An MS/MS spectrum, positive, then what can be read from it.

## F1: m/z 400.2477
**intense, > 50 %** 119.0857 [C9H11+]
**faint, ≤ 15 %** 74.0969 [C4H12N+] / 107.0857 / 120.0893 / 135.0802 [C9H11O+] / 150.0549 [C8H8NO2+] / 355.1900 [C22H27O4+ loss of C2H7N]
ID: Best ion formula, uncertain: C24H34NO4+. Estimated probability 0.53. Retention time: 334 s.

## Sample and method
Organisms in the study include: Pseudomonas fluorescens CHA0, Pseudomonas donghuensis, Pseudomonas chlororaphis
Acquired on: Q Exactive HF
Preparation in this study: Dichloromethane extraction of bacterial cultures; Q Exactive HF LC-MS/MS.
Run details: extract: dichloromethane
Project: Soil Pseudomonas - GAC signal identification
